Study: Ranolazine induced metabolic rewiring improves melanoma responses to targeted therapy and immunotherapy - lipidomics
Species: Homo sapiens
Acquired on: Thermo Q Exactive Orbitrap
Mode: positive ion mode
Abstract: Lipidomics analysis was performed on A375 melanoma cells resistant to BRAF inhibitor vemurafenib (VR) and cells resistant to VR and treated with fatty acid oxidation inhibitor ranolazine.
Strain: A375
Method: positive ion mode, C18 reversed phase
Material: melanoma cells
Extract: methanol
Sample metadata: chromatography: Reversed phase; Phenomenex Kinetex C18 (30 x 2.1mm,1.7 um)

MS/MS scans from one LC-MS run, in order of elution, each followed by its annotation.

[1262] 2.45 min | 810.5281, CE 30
{(57.071 24); (59.061 44); (67.055 39) (C5H7+); (80.106 20); (81.070 53) (C6H9+); (83.065 23); (92.103 41); (93.071 24) (C7H9+); (109.102 29) (C8H13+); (131.085 29) (C10H11+); (174.851 22); (246.069 24); (402.014 22); (625.519 100); (694.821 25)}
Annotation: phosphatidylserine; PS 38:5; C44H76NO10P; [M+H]+.

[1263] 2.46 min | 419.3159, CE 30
{(53.950 11); (57.071 62) (C4H9+); (59.061 85); (71.087 100) (C5H11+); (85.102 54) (C6H13+); (92.100 29); (92.105 26); (95.086 12) (C7H11+); (100.067 11); (135.081 33) (C9H11O+); (149.024 65) (C8H5O3+); (159.054 15); (209.118 28) (C12H17O3+); (285.038 14); (294.276 16)}
Annotation: Ion C26H43O4+, likely [M+H]+ of C26H42O4; structure open. Class: Benzene and substituted derivatives.
Candidates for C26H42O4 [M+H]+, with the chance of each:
Maxacalcitol, C=C1C(=CC=C2CCCC3(C)C2CCC3C(C)OCCC(C)(C)O)CC(O)CC1O, p=30%
Diisononyl phthalate, CC(C)CCCCCCOC(=O)c1ccccc1C(=O)OCCCCCCC(C)C, p=18%
Bis(3,5,5-trimethylhexyl) phthalate, CC(CCOC(=O)c1ccccc1C(=O)OCCC(C)CC(C)(C)C)CC(C)(C)C, p=7%
Octyl decyl phthalate, CCCCCCCCCCOC(=O)c1ccccc1C(=O)OCCCCCCCC, p=3%
CC(C)CCCCCCCOC(=O)c1ccccc1C(=O)OCCCCCC(C)C, p=3%
none of these, p=39%

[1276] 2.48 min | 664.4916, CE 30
{(50.918 9); (50.979 9); (57.071 17) (C4H9+); (59.061 13); (61.054 11); (69.071 11) (C5H9+); (71.086 17) (C5H11+); (81.071 12) (C6H9+); (85.102 14) (C6H13+); (92.103 43); (95.086 40) (C7H11+); (109.102 15) (C8H13+); (155.011 15) (C3H8O5P+); (184.073 30) (C5H15NO4P+); (333.302 14) (C19H41O4+); (334.358 12); (386.378 13); (549.491 100)}
Annotation: Composition C35H71NO8P+; not identified further. Class: Glycerophospholipids.

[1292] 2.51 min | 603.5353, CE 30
{(52.944 6); (55.055 40) (C4H7+); (57.071 32) (C4H9+); (59.061 46); (67.055 47) (C5H7+); (69.071 78) (C5H9+); (71.086 14) (C5H11+); (79.055 13) (C6H7+); (81.071 90) (C6H9+); (83.086 82) (C6H11+); (93.070 34) (C7H9+); (94.123 9); (95.086 100) (C7H11+); (97.102 67) (C7H13+); (107.086 27) (C8H11+); (109.102 78) (C8H13+); (111.117 20) (C8H15+); (121.101 58) (C9H13+); (123.118 14) (C9H15+); (135.117 41) (C10H15+); (149.133 20) (C11H17+); (202.818 9); (265.253 31); (492.132 9); (601.953 8); (603.535 73) (precursor)}
Annotation: Composition C39H71O4+; not identified further. Class: Glycerolipids.

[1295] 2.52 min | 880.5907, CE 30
{(67.055 6) (C5H7+); (67.059 4); (69.071 19) (C5H9+); (79.055 5) (C6H7+); (81.071 15) (C6H9+); (83.086 16) (C6H11+); (92.101 9); (92.107 4); (93.071 6) (C7H9+); (95.086 22) (C7H11+); (97.102 11) (C7H13+); (109.101 16) (C8H13+); (111.117 4); (121.102 10) (C9H13+); (123.118 3); (135.117 10) (C10H15+); (149.133 5) (C11H17+); (163.149 4); (212.025 4); (265.252 14); (339.289 5); (603.535 100); (662.489 4); (702.598 4)}
Annotation: Fragments are those of a phosphatidylinositol. Mass fits PI 36:2, C45H83O13P, as [M+NH4]+.

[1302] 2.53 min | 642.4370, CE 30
{(57.071 3); (69.034 9) (C4H5O+); (71.086 3); (81.034 6) (C5H5O+); (83.050 6) (C5H7O+); (85.029 3); (85.102 2); (91.055 100) (C7H7+); (95.050 3); (95.086 4); (105.034 12) (C7H5O+); (111.045 13) (C6H7O2+); (129.055 15) (C6H9O3+); (267.268 3); (413.326 4)}
Annotation: Ion C38H60NO7+, likely [M+NH4]+ of C38H56O7; structure open.
Candidates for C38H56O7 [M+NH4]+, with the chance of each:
CCCCCCCCCCCCCCCCCC(=O)OCC(O)C1OC(c2ccccc2)OC2COC(c3ccccc3)OC21, p=12%
CC(C)CCCCCCCCCCCCCCC(=O)OCC(O)C1OC(c2ccccc2)OC2COC(c3ccccc3)OC21, p=4%
none of these, p=84%

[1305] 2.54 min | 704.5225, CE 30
{(86.097 8) (C5H12N+); (125.000 4); (184.074 100) (C5H15NO4P+)}
Annotation: Fragments are those of a phosphatidylcholine. Mass fits PC 30:1, C38H74NO8P, as [M+H]+.

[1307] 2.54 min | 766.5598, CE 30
{(55.055 7) (C4H7+); (57.071 15) (C4H9+); (59.061 7); (65.998 6) (C3NO+); (67.055 10) (C5H7+); (69.071 15) (C5H9+); (71.086 13) (C5H11+); (81.071 8) (C6H9+); (83.086 18) (C6H11+); (85.102 10) (C6H13+); (92.102 33); (95.086 22) (C7H11+); (97.101 8) (C7H13+); (109.102 16) (C8H13+); (121.102 8) (C9H13+); (141.183 8); (149.133 9) (C11H17+); (239.238 9) (C16H31O+); (418.894 7); (453.116 8); (577.521 100) (C37H69O4+)}
Annotation: [M+NH4]+ of PG 34:1, C40H77O10P (rule-based lipid annotation).

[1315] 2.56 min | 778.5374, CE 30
{(86.097 10) (C5H12N+); (92.103 8); (125.000 4) (C2H6O4P+); (184.074 100) (C5H15NO4P+)}
Annotation: Ion C44H77NO8P+, likely [M+H]+ of C44H76NO8P; structure open. Class: Glycerophospholipids.

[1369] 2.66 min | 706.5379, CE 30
{(86.097 8) (C5H12N+); (125.000 3); (184.074 100) (C5H15NO4P+)}
Annotation: Lipid PC 30:0 (C38H76NO8P, [M+H]+); chains and positions are not fixed.

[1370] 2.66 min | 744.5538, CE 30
{(60.082 2); (86.097 8) (C5H12N+); (92.102 2); (125.000 4); (184.073 100) (C5H15NO4P+)}
Annotation: Composition C41H79NO8P+; not identified further. Class: Glycerophospholipids.

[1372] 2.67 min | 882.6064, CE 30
{(67.055 9) (C5H7+); (69.070 9) (C5H9+); (71.086 7) (C5H11+); (81.070 14) (C6H9+); (85.102 9) (C6H13+); (92.101 16); (92.107 14); (95.086 20) (C7H11+); (97.102 12) (C7H13+); (109.101 12) (C8H13+); (265.253 8) (C18H33O+); (316.392 8); (500.239 8); (565.408 8); (605.550 100); (786.197 9)}
Annotation: Fragments are those of a phosphatidylinositol. Mass fits PI 36:1, C45H85O13P, as [M+NH4]+.

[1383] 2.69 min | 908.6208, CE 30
{(80.960 15); (81.071 19) (C6H9+); (92.102 66); (92.107 16); (93.977 13); (95.086 26) (C7H11+); (102.975 16); (313.247 16); (369.091 19); (437.436 17) (C29H57O2+); (631.566 100); (721.181 16)}
Annotation: Level 3: PI 38:2 | C47H87O13P | [M+NH4]+.

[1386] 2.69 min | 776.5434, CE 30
{(57.071 4) (C4H9+); (72.915 3); (83.087 4); (85.102 4); (86.097 6) (C5H12N+); (92.105 6); (95.086 5) (C7H11+); (109.103 4); (154.157 4); (184.073 100) (C5H15NO4P+); (343.316 5); (591.536 20) (C38H71O4+); (677.104 4)}
Annotation: Ion C41H79NO10P+, likely [M+H]+ of C41H78NO10P; structure open. Class: Glycerophospholipids.

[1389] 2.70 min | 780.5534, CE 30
{(86.097 8) (C5H12N+); (92.106 2); (125.000 4); (184.074 100) (C5H15NO4P+)}
Annotation: [M+H]+ of PC 36:5, C44H78NO8P (rule-based lipid annotation). Only the total of carbons and double bonds is known.

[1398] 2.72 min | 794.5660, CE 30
{(59.061 2); (86.097 7) (C5H12N+); (125.000 3); (184.074 100) (C5H15NO4P+); (559.562 3)}
Annotation: Composition C45H81NO8P+; not identified further. Class: Glycerophospholipids.

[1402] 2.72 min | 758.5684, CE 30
{(86.097 8) (C5H12N+); (125.000 3); (184.073 100) (C5H15NO4P+)}
Annotation: Lipid PC 34:2 (C42H80NO8P, [M+H]+); chains and positions are not fixed.

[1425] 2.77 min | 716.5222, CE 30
{(55.055 4); (57.071 5) (C4H9+); (63.945 3); (67.055 10) (C5H7+); (69.071 11) (C5H9+); (71.086 2); (81.071 16) (C6H9+); (83.086 10) (C6H11+); (85.102 3); (86.097 7) (C5H12N+); (92.106 2); (93.070 5) (C7H9+); (95.086 18) (C7H11+); (97.102 10) (C7H13+); (107.086 3); (109.102 8) (C8H13+); (111.117 5) (C8H15+); (121.102 11) (C9H13+); (123.117 4); (125.000 3); (135.117 9) (C10H15+); (137.133 2); (184.074 100) (C5H15NO4P+); (237.221 5); (265.253 6); (280.264 2); (339.290 2); (575.504 68)}
Annotation: Composition C39H75NO8P+; not identified further. Class: Glycerophospholipids.

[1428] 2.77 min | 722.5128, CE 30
{(57.034 13) (C3H5O+); (67.055 31) (C5H7+); (69.071 13) (C5H9+); (79.055 29) (C6H7+); (81.071 43) (C6H9+); (91.055 37) (C7H7+); (92.103 25); (93.071 38) (C7H9+); (95.086 32) (C7H11+); (97.065 15) (C6H9O+); (105.070 18) (C8H9+); (107.086 23) (C8H11+); (109.101 15) (C8H13+); (117.070 18) (C9H9+); (119.086 21) (C9H11+); (121.102 16) (C9H13+); (129.055 15) (C6H9O3+); (131.086 26) (C10H11+); (133.101 18) (C10H13+); (145.101 17) (C11H13+); (147.117 16) (C11H15+); (184.073 100) (C5H15NO4P+); (185.077 24); (186.078 13); (266.284 31); (279.269 17) (C19H35O+); (359.258 50); (364.261 42) (C22H36O4+•)}
Annotation: Composition C41H73NO7P+; not identified further. Class: Glycerophospholipids.

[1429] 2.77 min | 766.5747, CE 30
{(55.055 2); (57.071 4); (60.082 2); (67.055 4) (C5H7+); (69.071 3); (71.086 4); (79.055 3); (81.071 4) (C6H9+); (83.086 5) (C6H11+); (85.102 4); (86.097 9) (C5H12N+); (91.055 3); (92.103 8); (93.070 3); (95.086 7) (C7H11+); (105.070 4); (109.102 3); (119.086 3); (125.000 4); (131.086 2); (133.101 2); (135.116 2); (184.074 100) (C5H15NO4P+); (185.077 4); (339.290 6); (625.518 16) (C34H74O7P+)}
Annotation: Level 3: PC O-36:5 | C44H80NO7P | [M+H]+.

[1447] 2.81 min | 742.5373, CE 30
{(55.055 5) (C4H7+); (57.071 5) (C4H9+); (67.055 13) (C5H7+); (69.071 9) (C5H9+); (79.055 4); (81.071 18) (C6H9+); (83.086 11) (C6H11+); (86.097 9) (C5H12N+); (92.101 5); (93.071 6) (C7H9+); (95.086 24) (C7H11+); (97.102 8) (C7H13+); (107.086 4); (109.102 13) (C8H13+); (111.117 2); (119.086 3); (121.102 8) (C9H13+); (123.117 6) (C9H15+); (125.000 3); (135.117 9) (C10H15+); (163.149 3); (184.073 100) (C5H15NO4P+); (265.253 5) (C18H33O+); (306.279 4); (337.273 3); (339.289 4); (601.519 73); (626.047 2)}
Annotation: Composition C41H77NO8P+; not identified further. Class: Glycerophospholipids.

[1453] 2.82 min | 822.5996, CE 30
{(57.911 3); (86.097 10) (C5H12N+); (125.001 4); (140.862 3); (156.875 3); (184.074 100) (C5H15NO4P+); (317.975 3)}
Annotation: Composition C47H85NO8P+; not identified further. Class: Glycerophospholipids.
